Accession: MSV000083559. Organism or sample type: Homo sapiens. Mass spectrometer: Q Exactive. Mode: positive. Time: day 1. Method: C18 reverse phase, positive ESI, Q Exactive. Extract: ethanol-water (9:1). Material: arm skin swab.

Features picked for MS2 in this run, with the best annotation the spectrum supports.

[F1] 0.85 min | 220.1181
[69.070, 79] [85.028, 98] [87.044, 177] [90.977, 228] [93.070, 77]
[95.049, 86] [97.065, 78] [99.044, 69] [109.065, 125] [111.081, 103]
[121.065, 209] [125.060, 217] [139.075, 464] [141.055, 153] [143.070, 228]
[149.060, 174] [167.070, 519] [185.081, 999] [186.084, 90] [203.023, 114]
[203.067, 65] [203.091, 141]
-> Likely formula C9H14O5 ([M+NH4]+, ion C9H18NO5+). (p = 0.96).
Candidates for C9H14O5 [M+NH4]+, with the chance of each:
3-hydroxy-4-(6-oxooxan-2-yl)butanoic acid, O=C(O)CC(O)CC1CCCC(=O)O1, p=0.04
4-oxononanedioic acid, O=C(O)CCCCC(=O)CCC(=O)O, p=0.04
O=C(O)CCC1CCC(CC(=O)O)O1 (in silico), p=0.03
something else, p=0.89
Annotated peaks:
m/z 203.091 C9H15O5+ loss of NH3
m/z 185.081 C9H13O4+ loss of H2O + NH3
m/z 167.070 C9H11O3+ loss of 2 H2O + NH3
m/z 149.060 C9H9O2+ loss of H9NO3
m/z 143.070 C7H11O3+ loss of C2H7NO2
m/z 141.055 C7H9O3+ loss of C2H9NO2
m/z 139.075 C8H11O2+ loss of CH7NO3
m/z 125.060 C7H9O2+ loss of C2H9NO3
m/z 121.065 C8H9O+ loss of CH9NO4
m/z 111.081 C7H11O+ loss of C2H7NO4
m/z 109.065 C7H9O+ loss of C2H9NO4
m/z 99.044 C5H7O2+ loss of C4H11NO3
m/z 97.065 C6H9O+ loss of C3H9NO4
m/z 95.049 C6H7O+ loss of C3H11NO4
m/z 93.070 C7H9+ loss of C2H9NO5
m/z 87.044 C4H7O2+ loss of C5H11NO3
m/z 85.028 C4H5O2+ loss of C5H13NO3
m/z 69.070 C5H9+ loss of C4H9NO5

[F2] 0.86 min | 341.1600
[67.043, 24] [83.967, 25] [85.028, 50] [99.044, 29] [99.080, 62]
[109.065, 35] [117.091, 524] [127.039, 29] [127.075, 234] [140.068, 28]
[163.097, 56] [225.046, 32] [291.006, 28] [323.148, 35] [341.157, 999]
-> Formula only (level 4): C17H24O7, [M+H]+.
Annotated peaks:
m/z 341.157 C17H25O7+ precursor
m/z 323.148 C17H23O6+ loss of H2O
m/z 163.097 C7H15O4+ loss of C10H10O3
m/z 127.075 C7H11O2+
m/z 127.039 C6H7O3+
m/z 117.091 C6H13O2+
m/z 109.065 C7H9O+
m/z 99.080 C6H11O+
m/z 99.044 C5H7O2+
m/z 85.028 C4H5O2+

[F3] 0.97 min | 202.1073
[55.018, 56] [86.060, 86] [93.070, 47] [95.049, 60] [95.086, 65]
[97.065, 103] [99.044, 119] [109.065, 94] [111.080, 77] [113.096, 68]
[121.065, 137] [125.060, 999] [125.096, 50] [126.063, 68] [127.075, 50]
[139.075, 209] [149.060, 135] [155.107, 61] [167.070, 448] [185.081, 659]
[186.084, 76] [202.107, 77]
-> The ion is C9H16NO4+. (p = 1.00).
Annotated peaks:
m/z 202.107 C9H16NO4+ precursor
m/z 185.081 C9H13O4+ loss of NH3
m/z 167.070 C9H11O3+ loss of H2O + NH3
m/z 149.060 C9H9O2+ loss of 2 H2O + NH3
m/z 139.075 C8H11O2+ loss of CH5NO2
m/z 127.075 C7H11O2+ loss of C2H5NO2
m/z 125.060 C7H9O2+ loss of C2H7NO2
m/z 121.065 C8H9O+ loss of CH7NO3
m/z 113.096 C7H13O+ loss of C2H3NO3
m/z 111.080 C7H11O+ loss of C2H5NO3
m/z 109.065 C7H9O+ loss of C2H7NO3
m/z 99.044 C5H7O2+ loss of C4H9NO2
m/z 97.065 C6H9O+ loss of C3H7NO3
m/z 95.086 C7H11+ loss of C2H5NO4
m/z 95.049 C6H7O+ loss of C3H9NO3
m/z 93.070 C7H9+ loss of C2H7NO4
m/z 55.018 C3H3O+ loss of C6H13NO3
